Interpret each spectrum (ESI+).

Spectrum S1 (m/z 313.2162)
57.0705/6 (C4H9+)
71.0860/4 (C5H11+)
85.1015/3 (C6H13+)
95.0859/3 (C7H11+)
105.0701/3 (C8H9+)
109.1008/3 (C8H13+)
131.0857/4 (C10H11+)
135.1171/7 (C10H15+)
145.1015/15 (C11H13+)
159.1170/61 (C12H15+)
161.1330/4 (C12H17+)
183.1165/4 (C14H15+)
211.1483/6 (C16H19+)
224.0274/3
268.2645/3
298.1936/6
313.2161/100 (C21H29O2+ (precursor))
Which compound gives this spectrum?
Composition C21H29O2+; not identified further. (p = 1.00). It comes off at 9.2 min.

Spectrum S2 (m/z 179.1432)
55.9349/5
67.0549/31 (C5H7+)
81.0703/10 (C6H9+ (loss of C6H10O))
83.0859/8 (C6H11+ (loss of C6H8O))
95.0497/100 (C6H7O+ (loss of C6H12))
95.0860/10 (C7H11+ (loss of C5H8O))
109.0649/15 (C7H9O+ (loss of C5H10))
119.0859/7 (C9H11+ (loss of C3H8O))
123.0804/30 (C8H11O+ (loss of C4H8))
128.9509/11
133.1019/4 (C10H13+ (loss of C2H6O))
137.0605/4
137.0960/8 (C9H13O+ (loss of C3H6))
146.9615/8
155.9327/6
155.9749/11
171.9861/4
179.1431/67 (C12H19O+ (precursor))
Identity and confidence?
Composition C12H19O+; not identified further. (p = 1.00). It comes off at 8.8 min.

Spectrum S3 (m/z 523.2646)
57.0343/36 (C3H5O+)
61.0290/10 (C2H5O2+)
80.8820/4
117.0547/55 (C5H9O3+)
139.0369/6 (C5H8NaO3+)
176.9918/8
195.0029/100 (C3H9NaO6P+)
195.9601/4
202.1475/4
236.1485/10
237.1538/6
274.7414/4
303.3414/7
311.2561/7 (C17H36NaO3+)
369.2620/6 (C19H38NaO5+)
523.2653/11 (C22H45NaO10P+ (precursor))
Best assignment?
Ion C22H45NaO10P+, likely [M+Na]+ of C22H45O10P; structure open. Class: Glycerophospholipids. (p = 0.93). It comes off at 9.7 min.

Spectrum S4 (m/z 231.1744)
91.0547/7 (C7H7+)
105.0702/17 (C8H9+)
119.0858/8 (C9H11+)
129.0700/10 (C10H9+)
131.0855/8 (C10H11+)
133.1017/11 (C10H13+ (loss of C6H10O))
143.0855/9 (C11H11+ (loss of C5H12O))
145.1010/9 (C11H13+ (loss of C5H10O))
147.0804/33 (C10H11O+ (loss of C6H12))
147.1168/15 (C11H15+ (loss of C5H8O))
157.1008/10 (C12H13+ (loss of C4H10O))
161.0961/5 (C11H13O+ (loss of C5H10))
171.1166/14 (C13H15+ (loss of C3H8O))
185.1327/6 (C14H17+ (loss of C2H6O))
187.1479/14 (C14H19+ (loss of C2H4O))
203.1792/5 (C15H23+ (loss of CO))
213.1638/26 (C16H21+ (loss of H2O))
231.1743/100 (C16H23O+ (precursor))
Identity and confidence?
Composition C16H23O+; not identified further. (p = 1.00). It comes off at 8.6 min.

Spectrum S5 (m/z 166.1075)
56.0502/9 (C3H6N+)
58.0658/6 (C3H8N+)
74.0606/7 (C3H8NO+ (loss of C3H8O3))
84.9603/5
115.9644/13
116.9724/5
118.0866/78 (C5H12NO2+ (loss of CH4O2))
122.0813/6 (C4H12NO3+ (loss of C2H4O))
133.9747/4
140.8549/3
142.9671/23
142.9783/4
148.0975/3 (C6H14NO3+ (loss of H2O))
166.1076/100 (C6H16NO4+ (precursor))
Annotation?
Composition C6H16NO4+; not identified further. (p = 0.93). It comes off at 8.3 min.
Possible structures for C6H15NO4 [M+H]+ (probability): 2-hydroxy-N,N-bis(2-hydroxyethyl)ethanamine oxide, [O-][N+](CCO)(CCO)CCO, p=48% | none of these, p=52%

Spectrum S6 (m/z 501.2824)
57.0342/44 (C3H5O+)
61.0292/6 (C2H5O2+)
98.9847/11 (H4O4P+)
117.0549/100 (C5H9O3+)
155.0104/12 (C3H8O5P+)
197.0210/6 (C5H10O6P+)
223.7806/5
311.2544/4
329.2692/4 (C19H37O4+)
411.4516/4
Which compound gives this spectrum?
Ion C22H46O10P+, likely [M+H]+ of C22H45O10P; structure open. Class: Glycerophospholipids. Another ion of the same compound would help confirm this. (p = 0.92). It comes off at 9.7 min.

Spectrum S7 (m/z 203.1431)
69.0705/53 (C5H9+)
81.0704/13 (C6H9+)
95.0496/31 (C6H7O+)
95.0859/16 (C7H11+)
97.0652/17 (C6H9O+)
105.0703/24 (C8H9+ (loss of C6H10O))
107.0858/18 (C8H11+ (loss of C6H8O))
119.0858/31 (C9H11+ (loss of C5H8O))
131.0856/15 (C10H11+ (loss of C4H8O))
133.1015/15 (C10H13+ (loss of C4H6O))
143.0856/26 (C11H11+ (loss of C3H8O))
145.1013/25 (C11H13+ (loss of C3H6O))
157.1013/45 (C12H13+ (loss of C2H6O))
159.1169/36 (C12H15+ (loss of C2H4O))
161.0963/13 (C11H13O+ (loss of C3H6))
170.1091/17 (C13H14+•)
185.1326/30 (C14H17+ (loss of H2O))
203.1432/100 (C14H19O+ (precursor))
Which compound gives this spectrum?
Composition C14H19O+; not identified further. (p = 1.00). It comes off at 9.7 min.

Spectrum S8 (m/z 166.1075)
56.0502/7 (C3H6N+)
58.0659/6 (C3H8N+)
74.0606/7 (C3H8NO+ (loss of C3H8O3))
84.9605/4
86.8768/3
115.9641/21
116.9722/7
118.0866/77 (C5H12NO2+ (loss of CH4O2))
133.9750/5
142.9668/23
142.9773/3
148.0393/5
166.1076/100 (C6H16NO4+ (precursor))
Best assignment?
Composition C6H16NO4+; not identified further. (p = 0.93). It comes off at 9.2 min.
Possible structures for C6H15NO4 [M+H]+ (probability): 2-hydroxy-N,N-bis(2-hydroxyethyl)ethanamine oxide, [O-][N+](CCO)(CCO)CCO, p=48% | none of these, p=52%

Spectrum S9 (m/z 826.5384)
60.0814/4
86.0970/20 (C5H12N+)
125.0001/11 (C2H6O4P+)
184.0734/100 (C5H15NO4P+)
Annotation?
Lipid: PC 40:10 (C48H76NO8P, [M+H]+). It comes off at 9.7 min.

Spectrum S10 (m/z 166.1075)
56.0500/6 (C3H6N+)
58.0657/7 (C3H8N+)
74.0605/8 (C3H8NO+ (loss of C3H8O3))
83.9304/3
84.9601/9
115.9642/12
116.9721/6
118.0865/89 (C5H12NO2+ (loss of CH4O2))
122.0815/7 (C4H12NO3+ (loss of C2H4O))
133.9752/6
139.8989/3
142.9668/20
142.9781/5
166.1075/100 (C6H16NO4+ (precursor))
What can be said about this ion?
Composition C6H16NO4+; not identified further. (p = 0.93). It comes off at 8.8 min.
Possible structures for C6H15NO4 [M+H]+ (probability): 2-hydroxy-N,N-bis(2-hydroxyethyl)ethanamine oxide, [O-][N+](CCO)(CCO)CCO, p=48% | none of these, p=52%

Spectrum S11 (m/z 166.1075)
56.0500/11 (C3H6N+)
58.0658/8 (C3H8N+)
74.0606/11 (C3H8NO+ (loss of C3H8O3))
84.9603/4
115.9643/17
116.9722/9
118.0865/80 (C5H12NO2+ (loss of CH4O2))
120.0813/3
122.0816/5 (C4H12NO3+ (loss of C2H4O))
133.9744/7
142.9669/22
142.9783/4
166.1075/100 (C6H16NO4+ (precursor))
Annotation?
Composition C6H16NO4+; not identified further. (p = 0.93). It comes off at 8.7 min.
Possible structures for C6H15NO4 [M+H]+ (probability): 2-hydroxy-N,N-bis(2-hydroxyethyl)ethanamine oxide, [O-][N+](CCO)(CCO)CCO, p=48% | none of these, p=52%

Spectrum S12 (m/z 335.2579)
55.0549/20 (C4H7+)
57.0341/31 (C3H5O+)
67.0549/87 (C5H7+)
69.0704/32 (C5H9+)
79.0547/36 (C6H7+)
81.0704/100 (C6H9+)
83.0858/10 (C6H11+)
91.0546/12 (C7H7+)
93.0703/52 (C7H9+)
95.0860/79 (C7H11+)
105.0706/10 (C8H9+)
107.0860/27 (C8H11+)
109.1013/37 (C8H13+)
117.0700/9 (C9H9+)
119.0857/15 (C9H11+)
121.1015/26 (C9H13+)
131.0852/9 (C10H11+)
335.2588/29 (C21H35O3+ (precursor))
Best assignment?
Composition C21H35O3+; not identified further. (p = 1.00). It comes off at 9.5 min.

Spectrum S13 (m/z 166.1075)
56.0502/8 (C3H6N+)
58.0659/5 (C3H8N+)
74.0606/7 (C3H8NO+ (loss of C3H8O3))
84.9602/7
115.9643/14
116.9720/5
118.0865/80 (C5H12NO2+ (loss of CH4O2))
122.0813/4 (C4H12NO3+ (loss of C2H4O))
133.9748/5
142.9669/22
142.9782/5
156.9572/3
156.9913/3
166.1076/100 (C6H16NO4+ (precursor))
Annotation?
Composition C6H16NO4+; not identified further. (p = 0.93). It comes off at 8.5 min.
Possible structures for C6H15NO4 [M+H]+ (probability): 2-hydroxy-N,N-bis(2-hydroxyethyl)ethanamine oxide, [O-][N+](CCO)(CCO)CCO, p=48% | none of these, p=52%

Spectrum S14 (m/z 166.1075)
56.0502/9 (C3H6N+)
58.0658/6 (C3H8N+)
74.0606/8 (C3H8NO+ (loss of C3H8O3))
84.9602/9
104.0285/2
115.9642/12
116.9721/7
118.0866/72 (C5H12NO2+ (loss of CH4O2))
122.0813/3 (C4H12NO3+ (loss of C2H4O))
133.9748/3
142.9671/18
142.9783/4
148.0403/4
166.1076/100 (C6H16NO4+ (precursor))
What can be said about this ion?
Composition C6H16NO4+; not identified further. (p = 0.93). It comes off at 8.5 min.
Possible structures for C6H15NO4 [M+H]+ (probability): 2-hydroxy-N,N-bis(2-hydroxyethyl)ethanamine oxide, [O-][N+](CCO)(CCO)CCO, p=48% | none of these, p=52%

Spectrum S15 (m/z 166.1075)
56.0501/7 (C3H6N+)
58.0657/6 (C3H8N+)
69.0042/2
74.0606/8 (C3H8NO+ (loss of C3H8O3))
75.9712/2
84.9602/3
102.0221/2
115.9644/17
116.9724/11
116.9865/3
118.0864/71 (C5H12NO2+ (loss of CH4O2))
122.0815/4 (C4H12NO3+ (loss of C2H4O))
133.9749/6
142.9668/22
166.1075/100 (C6H16NO4+ (precursor))
Which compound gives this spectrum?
Composition C6H16NO4+; not identified further. (p = 0.93). It comes off at 9.5 min.
Possible structures for C6H15NO4 [M+H]+ (probability): 2-hydroxy-N,N-bis(2-hydroxyethyl)ethanamine oxide, [O-][N+](CCO)(CCO)CCO, p=48% | none of these, p=52%

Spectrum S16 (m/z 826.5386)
60.0814/5 (C3H10N+)
86.0970/20 (C5H12N+)
124.9998/9 (C2H6O4P+)
184.0735/100 (C5H15NO4P+)
216.8549/10
303.3271/3
Annotation?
Level 3: PC 40:10 | C48H76NO8P | [M+H]+. It comes off at 9.4 min.

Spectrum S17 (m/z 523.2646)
57.0342/37 (C3H5O+)
61.0291/9 (C2H5O2+)
70.0195/4
70.8998/4
97.1019/4
117.0548/57 (C5H9O3+)
139.0365/9 (C5H8NaO3+)
151.1123/4
176.9925/8 (C3H7NaO5P+)
178.9329/4
195.0029/100 (C3H9NaO6P+)
219.0172/8
311.2583/6 (C19H35O3+)
329.2691/5 (C19H37O4+)
369.2583/5
384.3456/5
523.2649/22 (C22H45NaO10P+ (precursor))
Annotation?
Ion C22H45NaO10P+, likely [M+Na]+ of C22H45O10P; structure open. Class: Glycerophospholipids. (p = 0.94). It comes off at 9.6 min.

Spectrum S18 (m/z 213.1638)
55.0549/2 (C4H7+)
73.0288/2
88.0760/4
91.0546/6 (C7H7+)
93.0705/4 (C7H9+)
97.1013/3 (C7H13+)
117.0704/3 (C9H9+ (loss of C7H12))
129.0701/18 (C10H9+ (loss of C6H12))
131.0854/7 (C10H11+ (loss of C6H10))
133.1010/4 (C10H13+ (loss of C6H8))
143.0858/17 (C11H11+ (loss of C5H10))
145.1013/9 (C11H13+ (loss of C5H8))
157.1014/26 (C12H13+ (loss of C4H8))
159.1169/4 (C12H15+ (loss of C4H6))
169.1016/3 (C13H13+ (loss of C3H8))
171.1170/42 (C13H15+ (loss of C3H6))
185.1329/9 (C14H17+ (loss of C2H4))
213.1638/100 (C16H21+ (precursor))
Annotation?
Composition C16H21+; not identified further. (p = 1.00). It comes off at 8.6 min.

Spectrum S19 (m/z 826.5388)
60.0815/5 (C3H10N+)
86.0970/20 (C5H12N+)
124.9999/10 (C2H6O4P+)
184.0734/100 (C5H15NO4P+)
Which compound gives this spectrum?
Lipid: PC 40:10 (C48H76NO8P, [M+H]+). It comes off at 9.8 min.

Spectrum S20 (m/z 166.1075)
56.0502/9 (C3H6N+)
58.0659/6 (C3H8N+)
74.0606/8 (C3H8NO+ (loss of C3H8O3))
82.9853/3
84.9602/6
115.9643/22
116.9721/11
118.0865/82 (C5H12NO2+ (loss of CH4O2))
122.0813/5 (C4H12NO3+ (loss of C2H4O))
133.9746/7
142.9667/23
148.0398/4
166.1076/100 (C6H16NO4+ (precursor))
Best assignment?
Composition C6H16NO4+; not identified further. (p = 0.93). It comes off at 9.3 min.
Possible structures for C6H15NO4 [M+H]+ (probability): 2-hydroxy-N,N-bis(2-hydroxyethyl)ethanamine oxide, [O-][N+](CCO)(CCO)CCO, p=48% | none of these, p=52%

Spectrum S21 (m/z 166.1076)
56.0501/7 (C3H6N+)
58.0658/6 (C3H8N+)
74.0607/7 (C3H8NO+ (loss of C3H8O3))
84.9601/6
114.9712/3
115.9643/13
116.9728/4
118.0865/76 (C5H12NO2+ (loss of CH4O2))
122.0815/5 (C4H12NO3+ (loss of C2H4O))
133.9741/4
142.9669/18
142.9775/3
148.0394/3
166.1075/100 (C6H16NO4+ (precursor))
Annotation?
Composition C6H16NO4+; not identified further. (p = 0.93). It comes off at 8.2 min.
Possible structures for C6H15NO4 [M+H]+ (probability): 2-hydroxy-N,N-bis(2-hydroxyethyl)ethanamine oxide, [O-][N+](CCO)(CCO)CCO, p=48% | none of these, p=52%

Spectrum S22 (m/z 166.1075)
56.0501/9 (C3H6N+)
58.0658/5 (C3H8N+)
74.0606/8 (C3H8NO+ (loss of C3H8O3))
83.9304/2
84.9603/8
115.9645/13
116.9722/6
118.0865/81 (C5H12NO2+ (loss of CH4O2))
122.0815/3 (C4H12NO3+ (loss of C2H4O))
127.9903/2
133.9748/4
142.9669/21
142.9782/6
148.0968/3
166.1076/100 (C6H16NO4+ (precursor))
Which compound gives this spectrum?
Composition C6H16NO4+; not identified further. (p = 0.93). It comes off at 8.1 min.
Possible structures for C6H15NO4 [M+H]+ (probability): 2-hydroxy-N,N-bis(2-hydroxyethyl)ethanamine oxide, [O-][N+](CCO)(CCO)CCO, p=48% | none of these, p=52%

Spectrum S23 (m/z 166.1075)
56.0501/5 (C3H6N+)
58.0658/6 (C3H8N+)
74.0606/6 (C3H8NO+ (loss of C3H8O3))
84.9601/9
115.9642/15
116.9720/6
118.0865/80 (C5H12NO2+ (loss of CH4O2))
122.0813/6 (C4H12NO3+ (loss of C2H4O))
133.9747/6
142.9669/21
142.9786/5
148.0400/3
166.1075/100 (C6H16NO4+ (precursor))
What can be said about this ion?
Composition C6H16NO4+; not identified further. (p = 0.93). It comes off at 8.4 min.
Possible structures for C6H15NO4 [M+H]+ (probability): 2-hydroxy-N,N-bis(2-hydroxyethyl)ethanamine oxide, [O-][N+](CCO)(CCO)CCO, p=48% | none of these, p=52%

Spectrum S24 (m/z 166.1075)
56.0502/10 (C3H6N+)
58.0659/6 (C3H8N+)
74.0606/9 (C3H8NO+ (loss of C3H8O3))
84.9602/7
115.9641/12
116.9726/7
118.0866/63 (C5H12NO2+ (loss of CH4O2))
122.0818/5 (C4H12NO3+ (loss of C2H4O))
133.9747/5
142.9669/19
142.9779/4
148.0967/4 (C6H14NO3+ (loss of H2O))
166.1076/100 (C6H16NO4+ (precursor))
What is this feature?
Composition C6H16NO4+; not identified further. (p = 0.93). It comes off at 8.9 min.
Possible structures for C6H15NO4 [M+H]+ (probability): 2-hydroxy-N,N-bis(2-hydroxyethyl)ethanamine oxide, [O-][N+](CCO)(CCO)CCO, p=48% | none of these, p=52%

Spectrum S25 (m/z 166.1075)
56.0502/7 (C3H6N+)
58.0657/6 (C3H8N+)
74.0606/6 (C3H8NO+ (loss of C3H8O3))
83.9303/3
84.9601/7
115.9643/17
116.9721/8
118.0865/73 (C5H12NO2+ (loss of CH4O2))
119.9628/3
122.0813/6 (C4H12NO3+ (loss of C2H4O))
133.9748/4
142.9672/22
142.9784/4
166.1076/100 (C6H16NO4+ (precursor))
Which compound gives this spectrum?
Composition C6H16NO4+; not identified further. (p = 0.93). It comes off at 8.6 min.
Possible structures for C6H15NO4 [M+H]+ (probability): 2-hydroxy-N,N-bis(2-hydroxyethyl)ethanamine oxide, [O-][N+](CCO)(CCO)CCO, p=48% | none of these, p=52%

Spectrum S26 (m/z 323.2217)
79.0548/21 (C6H7+)
81.0703/24 (C6H9+)
91.0548/22 (C7H7+)
93.0703/36 (C7H9+)
95.0861/27 (C7H11+)
105.0704/26 (C8H9+)
107.0855/23 (C8H11+)
119.0858/27 (C9H11+)
121.1012/24 (C9H13+)
133.1013/60 (C10H13+)
135.1170/26 (C10H15+)
147.1169/54 (C11H15+)
171.1164/38 (C13H15+)
187.1477/25
189.1638/100 (C14H21+)
203.1792/33 (C15H23+)
213.1638/80 (C16H21+)
231.1743/91 (C16H23O+ (loss of C3H8O3))
Annotation?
Composition C19H31O4+; not identified further. (p = 1.00). It comes off at 8.6 min.

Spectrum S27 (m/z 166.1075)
56.0502/6 (C3H6N+)
58.0658/5 (C3H8N+)
60.0449/3
74.0606/9 (C3H8NO+ (loss of C3H8O3))
83.9300/3
84.9600/6
115.9645/14
116.9723/7
118.0865/75 (C5H12NO2+ (loss of CH4O2))
122.0815/5 (C4H12NO3+ (loss of C2H4O))
133.9743/6
138.9792/2
142.9672/17
142.9779/4
166.1075/100 (C6H16NO4+ (precursor))
What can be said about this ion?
Composition C6H16NO4+; not identified further. (p = 0.93). It comes off at 9.0 min.
Possible structures for C6H15NO4 [M+H]+ (probability): 2-hydroxy-N,N-bis(2-hydroxyethyl)ethanamine oxide, [O-][N+](CCO)(CCO)CCO, p=48% | none of these, p=52%

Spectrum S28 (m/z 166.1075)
56.0501/7 (C3H6N+)
58.0659/4 (C3H8N+)
69.0343/4 (C4H5O+ (loss of C2H11NO3))
74.0605/7 (C3H8NO+ (loss of C3H8O3))
84.9601/6
86.0603/3
115.9644/25
116.9722/11
118.0865/87 (C5H12NO2+ (loss of CH4O2))
122.0810/4 (C4H12NO3+ (loss of C2H4O))
133.9748/8
142.9670/26
142.9776/4
166.1076/100 (C6H16NO4+ (precursor))
Identity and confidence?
Composition C6H16NO4+; not identified further. (p = 0.93). It comes off at 9.4 min.
Possible structures for C6H15NO4 [M+H]+ (probability): 2-hydroxy-N,N-bis(2-hydroxyethyl)ethanamine oxide, [O-][N+](CCO)(CCO)CCO, p=48% | none of these, p=52%

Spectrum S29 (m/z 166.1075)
56.0501/10 (C3H6N+)
58.0659/5 (C3H8N+)
74.0606/7 (C3H8NO+ (loss of C3H8O3))
84.9602/6
115.9645/20
116.9722/10
118.0864/82 (C5H12NO2+ (loss of CH4O2))
122.0812/6 (C4H12NO3+ (loss of C2H4O))
133.9747/10
142.9666/22
142.9772/3
156.9572/3
166.1075/100 (C6H16NO4+ (precursor))
Which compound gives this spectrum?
Composition C6H16NO4+; not identified further. (p = 0.93). It comes off at 9.1 min.
Possible structures for C6H15NO4 [M+H]+ (probability): 2-hydroxy-N,N-bis(2-hydroxyethyl)ethanamine oxide, [O-][N+](CCO)(CCO)CCO, p=48% | none of these, p=52%

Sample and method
Sample origin: Ulva
MS platform: Q Exactive HF
Preparation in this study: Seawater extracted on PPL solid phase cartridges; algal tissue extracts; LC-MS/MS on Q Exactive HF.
Setting: kelp forest site 2
Material: algal tissue extract
Data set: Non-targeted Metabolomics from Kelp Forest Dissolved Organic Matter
